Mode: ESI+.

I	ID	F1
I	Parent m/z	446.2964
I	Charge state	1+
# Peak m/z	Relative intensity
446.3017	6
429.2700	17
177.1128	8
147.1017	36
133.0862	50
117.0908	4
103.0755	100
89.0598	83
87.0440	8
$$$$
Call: Ion C19H44NO10+, likely [M+NH4]+ of C19H40O10; structure open. Class: Organooxygen compounds. It comes off at 4.5 min.
Peaks:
87.0440 C4H7O2+
89.0598 C4H9O2+
103.0755 C5H11O2+
117.0908 C6H13O2+
133.0862 C6H13O3+
147.1017 C7H15O3+
177.1128 C8H17O4+
429.2700 C19H41O10+ (loss of NH3)
446.3017 C19H44NO10+ (precursor)
Candidates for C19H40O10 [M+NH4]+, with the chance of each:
0.50 nonaethylene glycol monomethyl ether, COCCOCCOCCOCCOCCOCCOCCOCCOCCO
0.50 none of these

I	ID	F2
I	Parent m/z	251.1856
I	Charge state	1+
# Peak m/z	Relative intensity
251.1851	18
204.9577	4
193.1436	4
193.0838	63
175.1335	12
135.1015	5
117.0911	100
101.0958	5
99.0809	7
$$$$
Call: Ion C12H27O5+, likely [M+H]+ of C12H26O5; structure open. Class: Organooxygen compounds. It comes off at 4.6 min.
Peaks:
99.0809 C6H11O+ (loss of C6H16O4)
101.0958 C6H13O+ (loss of C6H14O4)
117.0911 C6H13O2+ (loss of C6H14O3)
135.1015 C6H15O3+ (loss of C6H12O2)
175.1335 C9H19O3+ (loss of C3H8O2)
193.1436 C9H21O4+ (loss of C3H6O)
251.1851 C12H27O5+ (precursor)
Candidates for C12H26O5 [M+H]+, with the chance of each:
0.45 Tetrapropylene glycol, CC(O)COC(C)COC(C)COC(C)CO
0.08 CC(O)COC(C)COCC(C)OCC(C)O
0.07 CC(O)COCC(C)OC(C)COCC(C)O
0.05 1-[2-[2-(2-hydroxypropoxy)propoxy]propoxy]propan-2-ol, CC(O)COCC(C)OCC(C)OCC(C)O
0.03 CC(CO)OC(C)COCC(C)OC(C)CO (in silico)
0.32 none of these

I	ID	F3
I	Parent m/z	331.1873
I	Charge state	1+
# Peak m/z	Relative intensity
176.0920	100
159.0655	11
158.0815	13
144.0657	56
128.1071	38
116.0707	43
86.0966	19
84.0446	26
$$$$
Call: Ion C15H27N2O6+, likely [M+H]+ of C15H26N2O6; structure open. Class: Carboxylic acids and derivatives. It comes off at 5.4 min.
Peaks:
84.0446 C4H6NO+
86.0966 C5H12N+
116.0707 C5H10NO2+
128.1071 C7H14NO+
144.0657 C6H10NO3+ (loss of C9H17NO3)
158.0815 C7H12NO3+ (loss of C8H15NO3)
159.0655 C7H11O4+ (loss of C8H16N2O2)
176.0920 C7H14NO4+ (loss of C8H13NO2)
Candidates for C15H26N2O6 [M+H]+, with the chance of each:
0.50 COC(=O)CCC(NC(=O)C(CC(C)C)NC(C)=O)C(=O)OC
0.50 none of these

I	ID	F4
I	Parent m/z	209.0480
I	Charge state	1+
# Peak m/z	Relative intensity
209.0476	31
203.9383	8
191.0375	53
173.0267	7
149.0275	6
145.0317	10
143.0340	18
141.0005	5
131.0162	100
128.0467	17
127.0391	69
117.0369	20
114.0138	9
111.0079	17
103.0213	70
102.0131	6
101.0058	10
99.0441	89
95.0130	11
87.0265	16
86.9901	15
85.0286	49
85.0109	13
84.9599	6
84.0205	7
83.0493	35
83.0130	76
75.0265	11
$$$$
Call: Composition C7H13O5S+; not identified further. It comes off at 0.9 min.
Peaks:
75.0265 C3H7S+ (loss of C4H6O5)
83.0130 C4H3O2+ (loss of C3H10O3S)
83.0493 C5H7O+ (loss of C2H6O4S)
85.0109 C4H5S+ (loss of C3H8O5)
85.0286 C4H5O2+ (loss of C3H8O3S)
86.9901 C3H3OS+ (loss of C4H10O4)
87.0265 C4H7S+ (loss of C3H6O5)
95.0130 C5H3O2+ (loss of C2H10O3S)
99.0441 C5H7O2+ (loss of C2H6O3S)
101.0058 C4H5OS+ (loss of C3H8O4)
103.0213 C4H7OS+ (loss of C3H6O4)
111.0079 C5H3O3+ (loss of C2H10O2S)
117.0369 C5H9OS+ (loss of C2H4O4)
127.0391 C6H7O3+ (loss of CH6O2S)
131.0162 C5H7O2S+ (loss of C2H6O3)
141.0005 C6H5O2S+ (loss of CH8O3)
143.0340 C6H7O4+ (loss of CH6OS)
145.0317 C6H9O2S+ (loss of CH2O2 + H2O)
149.0275 C5H9O3S+ (loss of C2H4O2)
173.0267 C7H9O3S+ (loss of 2 H2O)
191.0375 C7H11O4S+ (loss of H2O)
209.0476 C7H13O5S+ (precursor)

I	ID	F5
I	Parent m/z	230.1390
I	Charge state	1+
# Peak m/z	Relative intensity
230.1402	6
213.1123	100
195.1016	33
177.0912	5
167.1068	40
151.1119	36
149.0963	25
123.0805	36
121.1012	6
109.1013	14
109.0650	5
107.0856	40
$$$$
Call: Composition C11H20NO4+; not identified further. It comes off at 6.5 min.
Peaks:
107.0856 C8H11+ (loss of C3H9NO4)
109.0650 C7H9O+ (loss of C4H11NO3)
109.1013 C8H13+ (loss of C3H7NO4)
121.1012 C9H13+ (loss of C2H7NO4)
149.0963 C10H13O+ (loss of CH7NO3)
151.1119 C10H15O+ (loss of CH5NO3)
167.1068 C10H15O2+ (loss of CH5NO2)
177.0912 C11H13O2+ (loss of 2 H2O + NH3)
195.1016 C11H15O3+ (loss of H2O + NH3)
213.1123 C11H17O4+ (loss of NH3)
230.1402 C11H20NO4+ (precursor)

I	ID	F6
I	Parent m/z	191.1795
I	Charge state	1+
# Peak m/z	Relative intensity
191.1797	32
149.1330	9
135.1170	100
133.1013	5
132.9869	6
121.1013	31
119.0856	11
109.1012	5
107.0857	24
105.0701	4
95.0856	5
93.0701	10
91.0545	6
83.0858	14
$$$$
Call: Composition C14H23+; not identified further. It comes off at 9.4 min.
Peaks:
83.0858 C6H11+ (loss of C8H12)
91.0545 C7H7+ (loss of C7H16)
93.0701 C7H9+ (loss of C7H14)
95.0856 C7H11+ (loss of C7H12)
105.0701 C8H9+ (loss of C6H14)
107.0857 C8H11+ (loss of C6H12)
109.1012 C8H13+ (loss of C6H10)
119.0856 C9H11+ (loss of C5H12)
121.1013 C9H13+ (loss of C5H10)
133.1013 C10H13+ (loss of C4H10)
135.1170 C10H15+ (loss of C4H8)
149.1330 C11H17+ (loss of C3H6)
191.1797 C14H23+ (precursor)

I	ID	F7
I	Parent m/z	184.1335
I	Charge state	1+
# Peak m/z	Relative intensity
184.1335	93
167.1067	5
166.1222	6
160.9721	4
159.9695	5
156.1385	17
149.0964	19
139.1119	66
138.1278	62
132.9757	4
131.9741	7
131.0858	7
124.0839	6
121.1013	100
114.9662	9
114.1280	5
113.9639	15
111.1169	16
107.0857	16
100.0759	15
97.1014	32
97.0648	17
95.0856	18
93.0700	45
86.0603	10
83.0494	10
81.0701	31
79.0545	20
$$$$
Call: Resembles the [M+H-H2O]+ spectrum of Sebacic acid (O=C(O)CCCCCCCCC(=O)O, m/z 185.1172); the precursor differs by +HN -O. Ion formula C10H18NO2+. The formula is firmer than the structure. It comes off at 5.0 min.
Peaks:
79.0545 C6H7+ (loss of C4H11NO2)
81.0701 C6H9+ (loss of C4H9NO2)
83.0494 C5H7O+ (loss of C5H11NO)
93.0700 C7H9+ (loss of C3H9NO2)
95.0856 C7H11+ (loss of C3H7NO2)
97.0648 C6H9O+ (loss of C4H9NO)
97.1014 C7H13+ (loss of C3H5NO2)
107.0857 C8H11+ (loss of C2H7NO2)
111.1169 C8H15+ (loss of C2H3NO2)
121.1013 C9H13+ (loss of CH5NO2)
131.0858 C10H11+ (loss of 2 H2O + NH3)
138.1278 C9H16N+ (loss of CH2O2)
139.1119 C9H15O+ (loss of CH3NO)
149.0964 C10H13O+ (loss of H2O + NH3)
156.1385 C9H18NO+ (loss of CO)
166.1222 C10H16NO+ (loss of H2O)
167.1067 C10H15O2+ (loss of NH3)
184.1335 C10H18NO2+ (precursor)

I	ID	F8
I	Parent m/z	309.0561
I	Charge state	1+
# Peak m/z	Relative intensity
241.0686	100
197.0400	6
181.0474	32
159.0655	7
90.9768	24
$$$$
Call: No confident match or formula. It comes off at 5.0 min.

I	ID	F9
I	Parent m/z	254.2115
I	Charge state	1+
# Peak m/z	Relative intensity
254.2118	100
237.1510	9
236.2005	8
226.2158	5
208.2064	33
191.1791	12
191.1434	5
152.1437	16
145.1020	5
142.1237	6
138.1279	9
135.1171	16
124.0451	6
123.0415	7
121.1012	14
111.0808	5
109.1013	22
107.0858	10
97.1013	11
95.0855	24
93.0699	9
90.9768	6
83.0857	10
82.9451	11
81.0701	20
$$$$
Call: Composition C15H28NO2+; not identified further. It comes off at 8.8 min.
Peaks:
81.0701 C6H9+ (loss of C9H19NO2)
83.0857 C6H11+ (loss of C9H17NO2)
93.0699 C7H9+ (loss of C8H19NO2)
95.0855 C7H11+ (loss of C8H17NO2)
97.1013 C7H13+ (loss of C8H15NO2)
107.0858 C8H11+ (loss of C7H17NO2)
109.1013 C8H13+ (loss of C7H15NO2)
111.0808 C7H11O+ (loss of C8H17NO)
121.1012 C9H13+ (loss of C6H15NO2)
135.1171 C10H15+ (loss of C5H13NO2)
138.1279 C9H16N+ (loss of C6H12O2)
142.1237 C8H16NO+ (loss of C7H12O)
152.1437 C10H18N+ (loss of C5H10O2)
191.1434 C13H19O+ (loss of C2H9NO)
191.1791 C14H23+ (loss of CH5NO2)
208.2064 C14H26N+ (loss of CH2O2)
226.2158 C14H28NO+ (loss of CO)
236.2005 C15H26NO+ (loss of H2O)
254.2118 C15H28NO2+ (precursor)

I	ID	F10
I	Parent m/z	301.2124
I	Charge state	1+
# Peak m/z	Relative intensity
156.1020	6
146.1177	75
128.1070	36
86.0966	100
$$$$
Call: Ion C15H29N2O4+, likely [M+H]+ of C15H28N2O4; structure open. Class: Carboxylic acids and derivatives. It comes off at 7.1 min.
Peaks:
86.0966 C5H12N+
128.1070 C7H14NO+ (loss of C8H15NO3)
146.1177 C7H16NO2+ (loss of C8H13NO2)
156.1020 C8H14NO2+ (loss of C7H15NO2)

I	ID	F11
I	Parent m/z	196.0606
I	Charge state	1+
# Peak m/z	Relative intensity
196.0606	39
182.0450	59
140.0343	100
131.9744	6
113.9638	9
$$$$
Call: Ion C9H10NO4+, likely [M+H]+ of C9H9NO4; structure open. Class: Pyridines and derivatives. It comes off at 4.6 min.
Peaks:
140.0343 C6H6NO3+ (loss of C3H4O)
182.0450 C8H8NO4+ (loss of CH2)
196.0606 C9H10NO4+ (precursor)
Candidates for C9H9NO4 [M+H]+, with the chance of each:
0.37 COC(=O)c1cccc(C(=O)OC)n1
0.63 none of these

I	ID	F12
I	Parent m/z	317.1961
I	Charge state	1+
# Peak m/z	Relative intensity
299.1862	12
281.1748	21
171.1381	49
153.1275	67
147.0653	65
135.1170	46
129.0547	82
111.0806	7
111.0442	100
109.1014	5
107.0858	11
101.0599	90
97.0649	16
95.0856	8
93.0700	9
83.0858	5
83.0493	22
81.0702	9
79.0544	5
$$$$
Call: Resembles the [M+H]+ spectrum of 3-hydroxydecanoyl glutamic acid (CCCCCCCC(O)CC(=O)NC(CCC(=O)O)C(=O)O, m/z 318.1911); the precursor differs by +CH -N. Formula C16H28O6, [M+H]+. The formula is firmer than the structure. It comes off at 8.5 min.
Peaks:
79.0544 C6H7+
81.0702 C6H9+
83.0493 C5H7O+
83.0858 C6H11+
93.0700 C7H9+
95.0856 C7H11+
97.0649 C6H9O+
101.0599 C5H9O2+
107.0858 C8H11+
109.1014 C8H13+
129.0547 C6H9O3+ (loss of C10H20O3)
135.1170 C10H15+ (loss of C6H14O6)
147.0653 C6H11O4+ (loss of C10H18O2)
153.1275 C10H17O+ (loss of C6H12O5)
281.1748 C16H25O4+ (loss of 2 H2O)
299.1862 C16H27O5+ (loss of H2O)

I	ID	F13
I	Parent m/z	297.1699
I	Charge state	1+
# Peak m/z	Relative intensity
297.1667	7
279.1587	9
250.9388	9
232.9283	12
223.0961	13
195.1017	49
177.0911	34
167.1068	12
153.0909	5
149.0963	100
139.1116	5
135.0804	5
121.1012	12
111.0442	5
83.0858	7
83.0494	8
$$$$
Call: Ion C16H25O5+, likely [M+H]+ of C16H24O5; structure open. It comes off at 8.6 min.
Peaks:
83.0494 C5H7O+
83.0858 C6H11+
111.0442 C6H7O2+ (loss of C10H18O3)
121.1012 C9H13+ (loss of C7H12O5)
135.0804 C9H11O+ (loss of C7H14O4)
139.1116 C9H15O+ (loss of C7H10O4)
149.0963 C10H13O+ (loss of C6H12O4)
153.0909 C9H13O2+ (loss of C7H12O3)
167.1068 C10H15O2+ (loss of C6H10O3)
177.0911 C11H13O2+ (loss of C5H12O3)
195.1017 C11H15O3+ (loss of C5H10O2)
223.0961 C12H15O4+ (loss of C4H10O)
279.1587 C16H23O4+ (loss of H2O)
297.1667 C16H25O5+ (precursor)

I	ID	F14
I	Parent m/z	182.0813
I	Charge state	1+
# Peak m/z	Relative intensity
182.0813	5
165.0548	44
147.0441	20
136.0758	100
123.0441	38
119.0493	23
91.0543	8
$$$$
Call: Neutral formula C9H11NO3 ([M+H]+); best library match Tyrosine, SMILES NC(Cc1ccc(O)cc1)C(=O)O. Class: Organic acids and derivatives / Carboxylic acids and derivatives. It comes off at 0.9 min.
Peaks:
91.0543 C7H7+ (loss of C2H5NO3)
119.0493 C8H7O+ (loss of CH5NO2)
136.0758 C8H10NO+ (loss of CH2O2)
147.0441 C9H7O2+ (loss of H2O + NH3)
165.0548 C9H9O3+ (loss of NH3)
182.0813 C9H12NO3+ (precursor)

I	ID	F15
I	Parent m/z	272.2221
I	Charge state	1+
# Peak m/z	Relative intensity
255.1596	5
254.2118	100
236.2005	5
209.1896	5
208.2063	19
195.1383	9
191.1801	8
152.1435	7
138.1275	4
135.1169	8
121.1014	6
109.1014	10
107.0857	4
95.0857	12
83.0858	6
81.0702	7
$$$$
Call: Ion C15H30NO3+, likely [M+H]+ of C15H29NO3; structure open. It comes off at 8.8 min.
Peaks:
81.0702 C6H9+ (loss of C9H21NO3)
83.0858 C6H11+ (loss of C9H19NO3)
95.0857 C7H11+ (loss of C8H19NO3)
107.0857 C8H11+ (loss of C7H19NO3)
109.1014 C8H13+ (loss of C7H17NO3)
121.1014 C9H13+ (loss of C6H17NO3)
135.1169 C10H15+ (loss of C5H15NO3)
138.1275 C9H16N+ (loss of C6H14O3)
152.1435 C10H18N+ (loss of C5H12O3)
191.1801 C14H23+ (loss of CH7NO3)
195.1383 C12H19O2+ (loss of C3H11NO)
208.2063 C14H26N+ (loss of CH2O2 + H2O)
209.1896 C14H25O+ (loss of CH5NO2)
236.2005 C15H26NO+ (loss of 2 H2O)
254.2118 C15H28NO2+ (loss of H2O)
Candidates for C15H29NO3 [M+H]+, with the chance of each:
0.16 15-amino-15-oxopentadecanoic acid, NC(=O)CCCCCCCCCCCCCC(=O)O (in silico)
0.84 none of these

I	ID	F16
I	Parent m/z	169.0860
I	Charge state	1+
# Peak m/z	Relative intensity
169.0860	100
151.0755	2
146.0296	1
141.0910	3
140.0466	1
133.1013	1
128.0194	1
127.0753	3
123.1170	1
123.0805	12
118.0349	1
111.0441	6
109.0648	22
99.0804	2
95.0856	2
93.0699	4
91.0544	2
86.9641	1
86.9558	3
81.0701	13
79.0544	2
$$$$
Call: Ion C9H13O3+, likely [M+H]+ of C9H12O3; structure open. It comes off at 6.6 min.
Peaks:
79.0544 C6H7+ (loss of C3H6O3)
81.0701 C6H9+ (loss of C3H4O3)
91.0544 C7H7+ (loss of C2H6O3)
93.0699 C7H9+ (loss of C2H4O3)
95.0856 C7H11+ (loss of C2H2O3)
99.0804 C6H11O+ (loss of C3H2O2)
109.0648 C7H9O+ (loss of C2H4O2)
111.0441 C6H7O2+ (loss of C3H6O)
127.0753 C7H11O2+ (loss of C2H2O)
141.0910 C8H13O2+ (loss of CO)
151.0755 C9H11O2+ (loss of H2O)
169.0860 C9H13O3+ (precursor)
Candidates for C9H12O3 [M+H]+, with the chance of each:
0.21 3-methyl-2-(3-oxobutyl)-2H-furan-5-one, CC(=O)CCC1OC(=O)C=C1C
0.14 3,5-dimethyl-5-(2-oxopropyl)furan-2-one, CC(=O)CC1(C)C=C(C)C(=O)O1
0.05 CC(=O)CCC1=C(C)COC1=O (in silico)
0.60 none of these

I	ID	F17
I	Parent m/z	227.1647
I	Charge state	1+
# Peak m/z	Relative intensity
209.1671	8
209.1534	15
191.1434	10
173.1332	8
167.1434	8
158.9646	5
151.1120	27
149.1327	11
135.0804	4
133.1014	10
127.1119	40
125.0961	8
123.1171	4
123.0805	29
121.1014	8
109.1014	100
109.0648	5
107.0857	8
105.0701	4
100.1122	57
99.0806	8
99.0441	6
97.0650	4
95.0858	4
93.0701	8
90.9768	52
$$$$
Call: Ion C13H23O3+, likely [M+H]+ of C13H22O3; structure open. It comes off at 4.9 min.
Peaks:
93.0701 C7H9+ (loss of C6H14O3)
95.0858 C7H11+ (loss of C6H12O3)
97.0650 C6H9O+ (loss of C7H14O2)
99.0441 C5H7O2+ (loss of C8H16O)
99.0806 C6H11O+ (loss of C7H12O2)
105.0701 C8H9+ (loss of C5H14O3)
107.0857 C8H11+ (loss of C5H12O3)
109.0648 C7H9O+ (loss of C6H14O2)
109.1014 C8H13+ (loss of C5H10O3)
121.1014 C9H13+ (loss of C4H10O3)
123.1171 C9H15+ (loss of C4H8O3)
125.0961 C8H13O+ (loss of C5H10O2)
127.1119 C8H15O+ (loss of C5H8O2)
133.1014 C10H13+ (loss of C3H10O3)
149.1327 C11H17+ (loss of C2H6O3)
151.1120 C10H15O+ (loss of C3H8O2)
167.1434 C11H19O+ (loss of C2H4O2)
173.1332 C13H17+ (loss of 3 H2O)
191.1434 C13H19O+ (loss of 2 H2O)
209.1534 C13H21O2+ (loss of H2O)

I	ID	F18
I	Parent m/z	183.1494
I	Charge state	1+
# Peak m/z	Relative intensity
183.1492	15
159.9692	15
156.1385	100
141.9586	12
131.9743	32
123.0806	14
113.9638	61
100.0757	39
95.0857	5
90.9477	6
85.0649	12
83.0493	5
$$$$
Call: Ion C10H19N2O+, likely [M+H]+ of C10H18N2O; structure open. It comes off at 5.8 min.
Peaks:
83.0493 C5H7O+ (loss of C5H12N2)
85.0649 C5H9O+ (loss of C5H10N2)
95.0857 C7H11+ (loss of C3H8N2O)
100.0757 C5H10NO+ (loss of C5H9N)
156.1385 C9H18NO+ (loss of HCN)
183.1492 C10H19N2O+ (precursor)

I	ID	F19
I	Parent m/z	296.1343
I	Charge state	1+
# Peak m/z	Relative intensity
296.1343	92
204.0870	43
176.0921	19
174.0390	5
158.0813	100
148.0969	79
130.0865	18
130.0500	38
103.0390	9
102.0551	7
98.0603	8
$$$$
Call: Tentative composition C11H22NO8+. It comes off at 0.9 min.
Peaks:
98.0603 C5H8NO+ (loss of C6H14O7)
102.0551 C4H8NO2+ (loss of C7H14O6)
103.0390 C4H7O3+ (loss of C7H15NO5)
130.0500 C5H8NO3+ (loss of C6H14O5)
130.0865 C6H12NO2+ (loss of C5H10O6)
148.0969 C6H14NO3+ (loss of C5H8O5)
158.0813 C7H12NO3+ (loss of C4H10O5)
176.0921 C7H14NO4+ (loss of C4H8O4)
204.0870 C8H14NO5+ (loss of C3H8O3)
296.1343 C11H22NO8+ (precursor)

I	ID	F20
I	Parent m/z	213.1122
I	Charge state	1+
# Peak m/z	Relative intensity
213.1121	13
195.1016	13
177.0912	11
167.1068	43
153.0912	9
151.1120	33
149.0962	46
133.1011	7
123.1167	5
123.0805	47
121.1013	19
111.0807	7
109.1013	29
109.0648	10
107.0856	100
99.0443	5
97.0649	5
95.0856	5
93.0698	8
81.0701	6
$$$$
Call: Composition C11H17O4+; not identified further. It comes off at 6.5 min.
Peaks:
81.0701 C6H9+ (loss of C5H8O4)
93.0698 C7H9+ (loss of C4H8O4)
95.0856 C7H11+ (loss of C4H6O4)
97.0649 C6H9O+ (loss of C5H8O3)
99.0443 C5H7O2+ (loss of C6H10O2)
107.0856 C8H11+ (loss of C3H6O4)
109.0648 C7H9O+ (loss of C4H8O3)
109.1013 C8H13+ (loss of C3H4O4)
111.0807 C7H11O+ (loss of C4H6O3)
121.1013 C9H13+ (loss of C2H4O4)
123.1167 C9H15+ (loss of C2H2O4)
133.1011 C10H13+ (loss of CH4O4)
149.0962 C10H13O+ (loss of CH2O2 + H2O)
151.1120 C10H15O+ (loss of CH2O3)
153.0912 C9H13O2+ (loss of C2H4O2)
167.1068 C10H15O2+ (loss of CH2O2)
177.0912 C11H13O2+ (loss of 2 H2O)
195.1016 C11H15O3+ (loss of H2O)
213.1121 C11H17O4+ (precursor)

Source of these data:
Organism listed for the study: Coral
Mass spectrometer: Q Exactive
Data set: Coral Organelles
